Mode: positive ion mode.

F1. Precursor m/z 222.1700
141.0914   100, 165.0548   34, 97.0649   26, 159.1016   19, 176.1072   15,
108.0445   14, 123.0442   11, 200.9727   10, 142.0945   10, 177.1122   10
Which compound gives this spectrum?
Ion C10H24NO4+, likely [M+NH4]+ of C10H20O4; structure open. (p = 0.95). tR 43 s.
Annotated peaks: 97.0649 = C6H9O+ loss of C4H15NO3; 141.0914 = C8H13O2+ loss of C2H11NO2; 159.1016 = C8H15O3+ loss of C2H9NO; 177.1122 = C8H17O4+ loss of C2H7N

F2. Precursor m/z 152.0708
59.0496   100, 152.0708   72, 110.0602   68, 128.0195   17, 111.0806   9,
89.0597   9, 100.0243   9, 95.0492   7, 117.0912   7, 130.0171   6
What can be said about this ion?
Ion C8H10NO2+, likely [M+H]+ of C8H9NO2; structure open. (p = 0.95). tR 43 s.
Annotated peaks: 59.0496 = C3H7O+ loss of C5H3NO; 95.0492 = C6H7O+ loss of C2H3NO; 110.0602 = C6H8NO+ loss of C2H2O; 152.0708 = C8H10NO2+ (precursor)
Chance of each structure for C8H9NO2 [M+H]+: Acetaminophen, CC(=O)Nc1ccc(O)cc1, p=0.48; none of these, p=0.52

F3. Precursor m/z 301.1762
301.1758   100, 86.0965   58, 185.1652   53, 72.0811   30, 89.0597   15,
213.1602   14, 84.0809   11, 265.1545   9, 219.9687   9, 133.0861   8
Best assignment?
Composition C14H25N2O5+; not identified further. (p = 0.98). tR 44 s.
Annotated peaks: 72.0811 = C4H10N+; 84.0809 = C5H10N+; 86.0965 = C5H12N+; 89.0597 = C4H9O2+; 133.0861 = C6H13O3+ loss of C8H12N2O2; 185.1652 = C10H21N2O+ loss of C4H4O4; 213.1602 = C11H21N2O2+ loss of C3H4O3; 265.1545 = C14H21N2O3+ loss of 2 H2O; 301.1758 = C14H25N2O5+ (precursor)

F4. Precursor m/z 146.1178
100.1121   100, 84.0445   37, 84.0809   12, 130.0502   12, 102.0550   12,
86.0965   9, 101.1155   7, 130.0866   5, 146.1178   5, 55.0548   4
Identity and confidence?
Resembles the [M+H]+ spectrum of a known compound (CC(O)CNC(C)C(=O)O, m/z 148.0968); the precursor differs by +CH2 -O. 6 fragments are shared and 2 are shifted. Likely C7H15NO2, observed as [M+H]+. The scaffold is a hypothesis. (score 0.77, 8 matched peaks). tR 45 s.
Annotated peaks: 84.0445 = C4H6NO+ loss of C3H10O; 84.0809 = C5H10N+ loss of C2H6O2; 86.0965 = C5H12N+ loss of C2H4O2; 100.1121 = C6H14N+ loss of CH2O2; 102.0550 = C4H8NO2+ loss of C3H8; 130.0866 = C6H12NO2+ loss of CH4; 146.1178 = C7H16NO2+ (precursor)

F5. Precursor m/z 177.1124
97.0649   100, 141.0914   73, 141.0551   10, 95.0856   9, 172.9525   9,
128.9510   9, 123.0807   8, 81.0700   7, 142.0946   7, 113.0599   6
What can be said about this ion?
Ion C8H17O4+, likely [M+H]+ of C8H16O4; structure open. (p = 0.94). tR 47 s.
Annotated peaks: 81.0700 = C6H9+ loss of C2H8O4; 95.0856 = C7H11+ loss of CH6O4; 97.0649 = C6H9O+ loss of C2H8O3; 113.0599 = C6H9O2+ loss of C2H8O2; 123.0807 = C8H11O+ loss of 3 H2O; 141.0914 = C8H13O2+ loss of 2 H2O
Chance of each structure for C8H16O4 [M+H]+: CC(O)C1(O)CCC(O)OC1C (in silico), p=0.18; 2,3-Dihydropyrenophorolic acid, CC(O)CCC(O)CCC(=O)O, p=0.04; none of these, p=0.78

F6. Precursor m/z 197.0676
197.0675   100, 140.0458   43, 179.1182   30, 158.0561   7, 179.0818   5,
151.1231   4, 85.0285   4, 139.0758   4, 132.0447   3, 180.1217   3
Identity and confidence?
Ion C7H9N4O3+, likely [M+H]+ of C7H8N4O3; structure open. (p = 0.95). tR 50 s.
Annotated peaks: 85.0285 = C4H5O2+ loss of C3H4N4O; 140.0458 = C5H6N3O2+ loss of C2H3NO; 158.0561 = C5H8N3O3+ loss of C2HN; 197.0675 = C7H9N4O3+ (precursor)
Chance of each structure for C7H8N4O3 [M+H]+: 1,7-dimethyluric acid, Cn1c(=O)[nH]c2[nH]c(=O)n(C)c2c1=O, p=0.21; 1,9-dimethyluric acid, Cn1c(=O)[nH]c2c([nH]c(=O)n2C)c1=O, p=0.04; 1,3-dimethyluric acid, Cn1c(=O)c2[nH]c(=O)[nH]c2n(C)c1=O, p=0.04; none of these, p=0.71

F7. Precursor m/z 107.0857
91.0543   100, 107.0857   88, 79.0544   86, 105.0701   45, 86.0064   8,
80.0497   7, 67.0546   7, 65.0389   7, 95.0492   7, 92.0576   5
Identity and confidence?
Composition C8H11+; not identified further. (p = 1.00). tR 52 s.
Annotated peaks: 65.0389 = C5H5+ loss of C3H6; 67.0546 = C5H7+ loss of C3H4; 79.0544 = C6H7+ loss of C2H4; 91.0543 = C7H7+ loss of CH4; 107.0857 = C8H11+ (precursor)
Chance of each structure for C8H12O [M+H-H2O]+: 2,5-dimethylcyclohexa-2,4-dien-1-ol, CC1=CC=C(C)C(O)C1, p=0.07; 1,5-dimethylcyclohexa-2,4-dien-1-ol, CC1=CC=CC(C)(O)C1, p=0.06; 1,4-dimethylcyclohexa-2,4-dien-1-ol, CC1=CCC(C)(O)C=C1, p=0.05; none of these, p=0.82

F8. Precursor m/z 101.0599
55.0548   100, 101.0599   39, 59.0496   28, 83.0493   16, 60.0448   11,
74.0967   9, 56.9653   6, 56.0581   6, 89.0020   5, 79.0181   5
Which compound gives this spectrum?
Composition C5H9O2+; not identified further. Class: Lactones. Possibly formed in the source. (p = 1.00). tR 52 s.
Annotated peaks: 55.0548 = C4H7+ loss of CH2O2; 59.0496 = C3H7O+ loss of C2H2O; 83.0493 = C5H7O+ loss of H2O; 101.0599 = C5H9O2+ (precursor)

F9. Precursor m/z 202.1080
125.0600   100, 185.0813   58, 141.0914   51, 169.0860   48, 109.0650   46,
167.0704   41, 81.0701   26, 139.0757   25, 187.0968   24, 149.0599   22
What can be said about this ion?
Composition C9H16NO4+; not identified further. (p = 0.98). tR 56 s.
Annotated peaks: 81.0701 = C6H9+ loss of C3H7NO4; 109.0650 = C7H9O+ loss of C2H7NO3; 125.0600 = C7H9O2+ loss of C2H7NO2; 139.0757 = C8H11O2+ loss of CH5NO2; 141.0914 = C8H13O2+ loss of CH3NO2; 149.0599 = C9H9O2+ loss of 2 H2O + NH3; 167.0704 = C9H11O3+ loss of H2O + NH3; 185.0813 = C9H13O4+ loss of NH3

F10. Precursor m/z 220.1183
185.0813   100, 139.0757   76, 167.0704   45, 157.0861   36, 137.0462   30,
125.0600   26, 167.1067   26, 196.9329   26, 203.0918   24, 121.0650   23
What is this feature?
Composition C9H18NO5+; not identified further. (p = 1.00). tR 58 s.
Annotated peaks: 121.0650 = C8H9O+ loss of CH9NO4; 125.0600 = C7H9O2+ loss of C2H9NO3; 139.0757 = C8H11O2+ loss of CH7NO3; 157.0861 = C8H13O3+ loss of CH5NO2; 167.0704 = C9H11O3+ loss of 2 H2O + NH3; 185.0813 = C9H13O4+ loss of H2O + NH3; 203.0918 = C9H15O5+ loss of NH3

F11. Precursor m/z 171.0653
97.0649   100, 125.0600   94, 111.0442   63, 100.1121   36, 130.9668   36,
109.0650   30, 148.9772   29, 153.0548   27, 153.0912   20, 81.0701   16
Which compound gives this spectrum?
Ion C8H11O4+, likely [M+H]+ of C8H10O4; structure open. (p = 0.92). tR 59 s.
Annotated peaks: 81.0701 = C6H9+ loss of C2H2O4; 97.0649 = C6H9O+ loss of C2H2O3; 109.0650 = C7H9O+ loss of CH2O3; 111.0442 = C6H7O2+ loss of C2H4O2; 125.0600 = C7H9O2+ loss of CH2O2; 153.0548 = C8H9O3+ loss of H2O

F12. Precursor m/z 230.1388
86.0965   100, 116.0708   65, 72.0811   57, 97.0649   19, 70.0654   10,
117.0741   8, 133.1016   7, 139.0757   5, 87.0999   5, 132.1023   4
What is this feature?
Composition C11H20NO4+; not identified further. Class: Carboxylic acids and derivatives. (p = 1.00). tR 61 s.
Annotated peaks: 70.0654 = C4H8N+ loss of C7H12O4; 72.0811 = C4H10N+ loss of C7H10O4; 86.0965 = C5H12N+ loss of C6H8O4; 97.0649 = C6H9O+ loss of C5H11NO3; 116.0708 = C5H10NO2+ loss of C6H10O2; 133.1016 = C10H13+ loss of CH7NO4; 139.0757 = C8H11O2+ loss of C3H9NO2

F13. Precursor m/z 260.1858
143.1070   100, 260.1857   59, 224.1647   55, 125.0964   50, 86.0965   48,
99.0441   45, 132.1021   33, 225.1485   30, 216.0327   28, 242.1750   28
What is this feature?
Composition C13H26NO4+; not identified further. (p = 0.96). tR 64 s.
Annotated peaks: 86.0965 = C5H12N+ loss of C8H14O4; 99.0441 = C5H7O2+ loss of C8H19NO2; 125.0964 = C8H13O+ loss of C5H13NO3; 132.1021 = C6H14NO2+ loss of C7H12O2; 143.1070 = C8H15O2+ loss of C5H11NO2; 224.1647 = C13H22NO2+ loss of 2 H2O; 225.1485 = C13H21O3+ loss of H2O + NH3; 242.1750 = C13H24NO3+ loss of H2O; 260.1857 = C13H26NO4+ (precursor)

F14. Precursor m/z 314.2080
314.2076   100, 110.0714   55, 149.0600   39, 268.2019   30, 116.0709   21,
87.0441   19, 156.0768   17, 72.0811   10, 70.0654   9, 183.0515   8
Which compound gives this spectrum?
Ion C15H28N3O4+, likely [M+H]+ of C15H27N3O4; structure open. Class: Carboxylic acids and derivatives. (p = 0.70). tR 65 s.
Annotated peaks: 70.0654 = C4H8N+; 72.0811 = C4H10N+; 87.0441 = C4H7O2+; 110.0714 = C5H8N3+; 116.0709 = C5H10NO2+ loss of C10H18N2O2; 149.0600 = C9H9O2+ loss of C6H19N3O2; 156.0768 = C6H10N3O2+ loss of C9H18O2; 268.2019 = C14H26N3O2+ loss of CH2O2; 314.2076 = C15H28N3O4+ (precursor)

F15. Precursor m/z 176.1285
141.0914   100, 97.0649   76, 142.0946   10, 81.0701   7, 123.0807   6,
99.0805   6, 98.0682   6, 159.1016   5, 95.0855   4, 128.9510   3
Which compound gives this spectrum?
Ion C8H18NO3+, likely [M+NH4]+ of C8H14O3; structure open. (p = 0.96). tR 66 s.
Annotated peaks: 81.0701 = C6H9+ loss of C2H9NO3; 95.0855 = C7H11+ loss of CH7NO3; 97.0649 = C6H9O+ loss of C2H9NO2; 99.0805 = C6H11O+ loss of C2H7NO2; 123.0807 = C8H11O+ loss of 2 H2O + NH3; 141.0914 = C8H13O2+ loss of H2O + NH3; 159.1016 = C8H15O3+ loss of NH3
Chance of each structure for C8H14O3 [M+NH4]+: 5-ethyl-5-[(1R)-1-hydroxyethyl]oxolan-2-one, CCC1(C(C)O)CCC(=O)O1, p=0.05; 4-ethyl-5-oxohexanoic acid, CCC(CCC(=O)O)C(C)=O, p=0.05; 6-(1-hydroxyethyl)-5-methyloxan-2-one, CC(O)C1OC(=O)CCC1C, p=0.04; none of these, p=0.86

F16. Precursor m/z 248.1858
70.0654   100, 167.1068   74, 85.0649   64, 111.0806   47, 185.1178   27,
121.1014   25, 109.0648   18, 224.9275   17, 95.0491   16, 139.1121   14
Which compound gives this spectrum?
Composition C12H26NO4+; not identified further. (p = 0.93). tR 75 s.
Annotated peaks: 85.0649 = C5H9O+ loss of C7H17NO3; 95.0491 = C6H7O+ loss of C6H19NO3; 109.0648 = C7H9O+ loss of C5H17NO3; 111.0806 = C7H11O+ loss of C5H15NO3; 121.1014 = C9H13+ loss of C3H13NO4; 139.1121 = C9H15O+ loss of C3H11NO3; 167.1068 = C10H15O2+ loss of C2H11NO2; 185.1178 = C10H17O3+ loss of C2H9NO

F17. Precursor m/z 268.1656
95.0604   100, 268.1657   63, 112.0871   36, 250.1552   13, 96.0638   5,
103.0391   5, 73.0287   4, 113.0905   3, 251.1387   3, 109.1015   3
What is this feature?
Ion C13H22N3O3+, likely [M+H]+ of C13H21N3O3; structure open. Class: Fatty Acyls. (p = 0.96). tR 77 s.
Annotated peaks: 73.0287 = C3H5O2+ loss of C10H17N3O; 95.0604 = C5H7N2+ loss of C8H15NO3; 103.0391 = C4H7O3+ loss of C9H15N3; 112.0871 = C5H10N3+ loss of C8H12O3; 250.1552 = C13H20N3O2+ loss of H2O; 268.1657 = C13H22N3O3+ (precursor)
Chance of each structure for C13H21N3O3 [M+H]+: O=C(O)CCCCCCC(=O)NCCc1cnc[nH]1 (in silico), p=0.18; none of these, p=0.82

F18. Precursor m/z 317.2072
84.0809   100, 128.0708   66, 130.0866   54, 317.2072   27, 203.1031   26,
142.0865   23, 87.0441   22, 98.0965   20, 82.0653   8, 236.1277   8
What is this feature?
Ion C15H29N2O5+, likely [M+H]+ of C15H28N2O5; structure open. (p = 0.86). tR 79 s.
Annotated peaks: 82.0653 = C5H8N+; 84.0809 = C5H10N+; 87.0441 = C4H7O2+; 98.0965 = C6H12N+; 128.0708 = C6H10NO2+ loss of C9H19NO3; 130.0866 = C6H12NO2+ loss of C9H17NO3; 142.0865 = C7H12NO2+ loss of C8H17NO3; 203.1031 = C8H15N2O4+ loss of C7H14O; 236.1277 = C13H18NO3+ loss of C2H11NO2; 317.2072 = C15H29N2O5+ (precursor)

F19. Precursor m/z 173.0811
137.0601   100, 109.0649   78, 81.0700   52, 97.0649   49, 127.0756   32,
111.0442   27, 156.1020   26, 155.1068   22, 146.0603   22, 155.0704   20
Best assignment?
Composition C8H13O4+; not identified further. (p = 1.00). tR 80 s.
Annotated peaks: 81.0700 = C6H9+ loss of C2H4O4; 97.0649 = C6H9O+ loss of C2H4O3; 109.0649 = C7H9O+ loss of CH2O2 + H2O; 111.0442 = C6H7O2+ loss of C2H6O2; 127.0756 = C7H11O2+ loss of CH2O2; 137.0601 = C8H9O2+ loss of 2 H2O; 155.0704 = C8H11O3+ loss of H2O

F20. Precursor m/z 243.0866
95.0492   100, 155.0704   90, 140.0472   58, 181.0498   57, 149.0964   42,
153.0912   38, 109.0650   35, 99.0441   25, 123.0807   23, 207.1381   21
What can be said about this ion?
C11H15O6+ fits the precursor and fragments; [M+H]+ of C11H14O6. Structure not assigned. tR 82 s.
Annotated peaks: 95.0492 = C6H7O+ loss of C5H8O5; 99.0441 = C5H7O2+ loss of C6H8O4; 109.0650 = C7H9O+ loss of C4H6O5; 123.0807 = C8H11O+ loss of C3H4O5; 140.0472 = C7H8O3+•; 153.0912 = C9H13O2+ loss of C2H2O4; 155.0704 = C8H11O3+ loss of C3H4O3; 181.0498 = C9H9O4+ loss of C2H6O2

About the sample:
Sample origin: Homo sapiens
Instrument: Q Exactive
Study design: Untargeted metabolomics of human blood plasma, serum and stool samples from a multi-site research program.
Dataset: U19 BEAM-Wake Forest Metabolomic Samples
